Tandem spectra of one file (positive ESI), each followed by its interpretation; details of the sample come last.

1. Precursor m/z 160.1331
{"peaks": [[58.0659, 5, "C3H8N+"], [72.0451, 19, "C3H6NO+"], [72.0815, 5, "C4H10N+"], [84.0814, 100, "C5H10N+"], [98.9847, 5], [142.0979, 5], [142.1226, 90, "C8H16NO+"], [143.1262, 6]]}
Identity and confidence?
Ion formula C8H18NO2+; adduct and structure open. (p = 1.00). RT 52 s.

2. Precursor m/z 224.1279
{"peaks": [[58.0659, 10, "C3H8N+"], [60.0815, 7, "C3H10N+"], [79.0548, 13, "C6H7+"], [91.0546, 7, "C7H7+"], [93.0703, 40, "C7H9+"], [95.0492, 3, "C6H7O+"], [119.0491, 3, "C8H7O+"], [121.0648, 19, "C8H9O+"], [165.0544, 47, "C9H9O3+"], [224.1277, 100, "C12H18NO3+ (precursor)"]]}
Annotation?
Ion formula C12H18NO3+; adduct and structure open. (p = 1.00). RT 42 s.
Candidates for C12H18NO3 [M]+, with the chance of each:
- tyrosine betaine, C[N+](C)(C)C(Cc1ccc(O)cc1)C(=O)O (0.10)
- C[N+](C)(C)CC(OC(=O)O)c1ccccc1 (in silico) (0.05)
- none of these (0.85)

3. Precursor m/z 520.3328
{"peaks": [[89.0602, 100, "C4H9O2+"], [92.0185, 8], [92.0240, 10], [119.9473, 4], [133.0860, 43, "C6H13O3+"], [177.1119, 5, "C8H17O4+"], [221.1386, 5, "C10H21O5+"], [503.3087, 36, "C22H47O12+"], [504.3049, 5], [520.3317, 20, "C22H50NO12+ (precursor)"]]}
What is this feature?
undecaethylene glycol, OCCOCCOCCOCCOCCOCCOCCOCCOCCOCCOCCO or a close isomer (C22H46O12, [M+NH4]+). (p = 0.93). RT 71 s.
Candidates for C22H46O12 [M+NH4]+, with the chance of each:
- undecaethylene glycol, OCCOCCOCCOCCOCCOCCOCCOCCOCCOCCOCCO (0.46)
- none of these (0.54)

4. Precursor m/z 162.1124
{"peaks": [[60.0815, 17, "C3H10N+"], [85.0289, 7, "C4H5O2+"], [102.0917, 7, "C5H12NO+"], [103.0393, 27, "C4H7O3+"], [106.0654, 2], [116.0708, 4, "C5H10NO2+"], [130.0651, 2], [132.0807, 4], [162.1122, 100, "C7H16NO3+ (precursor)"]]}
What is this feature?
Ion formula C7H16NO3+; adduct and structure open. (p = 1.00). RT 104 s.

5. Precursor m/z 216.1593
{"peaks": [[86.0969, 100, "C5H12N+"], [128.1070, 71, "C7H14NO+ (*CN(CCCC)C(C)=O)"], [170.1173, 98, "C9H16NO2+"], [171.1210, 5], [174.1487, 13, "C9H20NO2+"], [185.0708, 19], [216.1591, 5, "C11H22NO3+ (precursor)"]]}
What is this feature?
C11H21NO3, seen as [M+H]+. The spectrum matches Ethyl 3-(N-butylacetamido)propionate, O=C(CCN(CCCC)C(C)=O)OCC (MSI level 2). RT 112 s.

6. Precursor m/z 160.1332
{"peaks": [[72.0451, 18, "C3H6NO+"], [72.0815, 6, "C4H10N+"], [84.0813, 93, "C5H10N+"], [98.9847, 5], [114.0665, 4], [142.1225, 100, "C8H16NO+"], [143.1262, 4], [160.1330, 4, "C8H18NO2+ (precursor)"]]}
Identity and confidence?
Ion formula C8H18NO2+; adduct and structure open. (p = 1.00). RT 25 s.

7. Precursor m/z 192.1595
{"peaks": [[59.0499, 6, "C3H7O+"], [98.0968, 29, "C6H12N+"], [114.0916, 3, "C6H12NO+"], [116.1072, 11, "C6H14NO+"], [156.1381, 19, "C9H18NO+"], [174.1487, 70, "C9H20NO2+"], [192.1593, 100, "C9H22NO3+ (precursor)"]]}
Annotation?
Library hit: Triisopropanolamine; C9H21NO3; [M+H]+; CC(O)CN(CC(C)O)CC(C)O. RT 98 s.

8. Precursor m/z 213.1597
{"peaks": [[70.0658, 5, "C4H8N+"], [88.0761, 100, "C4H10NO+"], [106.0657, 7, "C7H8N+"], [114.0552, 4, "C5H8NO2+"], [148.9760, 4], [153.1384, 5, "C9H17N2+"], [171.0907, 6], [213.1600, 40, "C11H21N2O2+ (precursor)"]]}
Identity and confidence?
Likely formula C11H20N2O2 ([M+H]+, ion C11H21N2O2+). (p = 0.97). RT 50 s.
Candidates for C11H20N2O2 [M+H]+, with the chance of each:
- N-cyclohexylmorpholine-4-carboxamide, O=C(NC1CCCCC1)N1CCOCC1 (0.25)
- none of these (0.75)

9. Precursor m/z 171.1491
{"peaks": [[55.0549, 4, "C4H7+"], [70.0657, 5, "C4H8N+"], [72.0450, 49, "C3H6NO+"], [83.0860, 15, "C6H11+"], [89.0714, 69, "C3H9N2O+"], [111.0919, 13, "C6H11N2+"], [112.1121, 4, "C7H14N+"], [171.1489, 100, "C9H19N2O+ (precursor)"]]}
Identity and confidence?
Likely formula C9H18N2O ([M+H]+, ion C9H19N2O+). (p = 0.92). RT 39 s.
Candidates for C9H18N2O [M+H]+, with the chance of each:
- 3-Cyclohexyl-1,1-dimethylurea, CN(C)C(=O)NC1CCCCC1 (0.28)
- none of these (0.72)

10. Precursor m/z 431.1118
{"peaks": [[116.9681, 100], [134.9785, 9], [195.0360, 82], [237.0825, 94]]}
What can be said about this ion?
No confident match or formula. RT 88 s.

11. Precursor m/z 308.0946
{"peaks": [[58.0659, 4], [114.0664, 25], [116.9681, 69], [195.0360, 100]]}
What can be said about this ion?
No annotation. RT 98 s.

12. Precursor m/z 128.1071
{"peaks": [[70.0658, 100, "C4H8N+"], [83.0861, 4, "C6H11+"], [88.0761, 5, "C4H10NO+"], [110.0966, 4, "C7H12N+"], [111.0918, 4], [128.1070, 60, "C7H14NO+ (precursor)"]]}
What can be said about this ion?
Ion formula C7H14NO+; adduct and structure open. (p = 0.99). RT 51 s.

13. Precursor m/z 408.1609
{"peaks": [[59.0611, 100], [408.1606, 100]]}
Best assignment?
No confident match or formula. RT 113 s.

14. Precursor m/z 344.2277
{"peaks": [[58.0659, 7], [87.0446, 6, "C4H7O2+"], [89.0602, 100, "C4H9O2+ (*CCOCCO)"], [133.0858, 54, "C6H13O3+ (*CCOCCOCCO)"], [177.1120, 12, "C8H17O4+ (*CCOCCOCCOCCO)"], [237.0497, 10], [301.0202, 6], [327.2008, 74], [328.2053, 5]]}
What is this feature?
C14H30O8, seen as [M+NH4]+; assigned to heptaethylene glycol, OCCOCCOCCOCCOCCOCCOCCO. (p = 0.94). RT 102 s.
Candidates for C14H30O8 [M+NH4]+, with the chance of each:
- heptaethylene glycol, OCCOCCOCCOCCOCCOCCOCCO (0.94)
- none of these (0.06)

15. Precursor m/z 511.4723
{"peaks": [[57.0706, 85, "C4H9+"], [71.0862, 100, "C5H11+"], [85.1016, 80, "C6H13+"], [89.0603, 13], [101.0601, 39, "C5H9O2+"], [111.0443, 37, "C6H7O2+"], [129.0545, 52, "C6H9O3+"], [147.0653, 22, "C6H11O4+"], [311.2573, 31], [329.2670, 12]]}
What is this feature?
Ion formula C32H63O4+; adduct and structure open. (p = 0.99). RT 36 s.

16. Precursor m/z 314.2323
{"peaks": [[60.0816, 8, "C3H10N+"], [85.0289, 100, "C4H5O2+"], [120.0808, 8, "C8H10N+"], [255.1584, 7], [314.2321, 49, "C17H32NO4+ (precursor)"]]}
What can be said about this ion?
[M+H]+ of CAR 10:1, C17H31NO4 (rule-based lipid annotation). RT 109 s.

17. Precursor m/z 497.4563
{"peaks": [[57.0707, 81, "C4H9+"], [71.0862, 100, "C5H11+"], [73.0289, 12, "C3H5O2+"], [85.1017, 77, "C6H13+"], [101.0599, 43, "C5H9O2+"], [111.0443, 44, "C6H7O2+"], [129.0545, 54, "C6H9O3+"], [147.0649, 35, "C6H11O4+"], [297.2418, 13], [311.2591, 11, "C19H35O3+"]]}
What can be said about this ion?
Ion formula C31H61O4+; adduct and structure open. Likely class: Fatty Acyls. (p = 0.99). RT 71 s.

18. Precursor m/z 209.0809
{"peaks": [[84.9601, 16], [149.0231, 100, "C8H5O3+"], [149.0596, 14, "C9H9O2+"]]}
Annotation?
Likely formula C11H12O4 ([M+H]+, ion C11H13O4+). (p = 0.99). RT 55 s.
Candidates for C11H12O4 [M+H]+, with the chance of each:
- 2-propoxycarbonylbenzoic acid, CCCOC(=O)c1ccccc1C(=O)O (0.11)
- none of these (0.89)

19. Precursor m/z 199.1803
{"peaks": [[72.0450, 10, "C3H6NO+"], [74.0971, 100, "C4H12N+"], [98.0967, 14, "C6H12N+"], [98.9758, 34], [100.0760, 26, "C5H10NO+"], [116.9862, 17], [175.9856, 4], [199.1806, 38, "C11H23N2O+ (precursor)"]]}
Annotation?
Likely formula C11H22N2O ([M+H]+, ion C11H23N2O+). (p = 0.96). RT 88 s.
Candidates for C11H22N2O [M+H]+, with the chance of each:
- 3-cyclohexyl-1,1-diethylurea, CCN(CC)C(=O)NC1CCCCC1 (0.13)
- none of these (0.87)

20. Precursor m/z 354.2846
{"peaks": [[59.0499, 20, "C3H7O+"], [87.0446, 13, "C4H7O2+"], [103.0757, 100, "C5H11O2+"], [175.1326, 6, "C9H19O3+"]]}
Identity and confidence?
Likely formula C17H36O6 ([M+NH4]+, ion C17H40NO6+). (p = 0.95). RT 31 s.
Candidates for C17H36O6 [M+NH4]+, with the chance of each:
- CCCCOCCOCCOCOCCOCCOCCCC (0.42)
- none of these (0.58)

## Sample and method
Source: Homo sapiens
Instrument: Q-Exactive MS
Study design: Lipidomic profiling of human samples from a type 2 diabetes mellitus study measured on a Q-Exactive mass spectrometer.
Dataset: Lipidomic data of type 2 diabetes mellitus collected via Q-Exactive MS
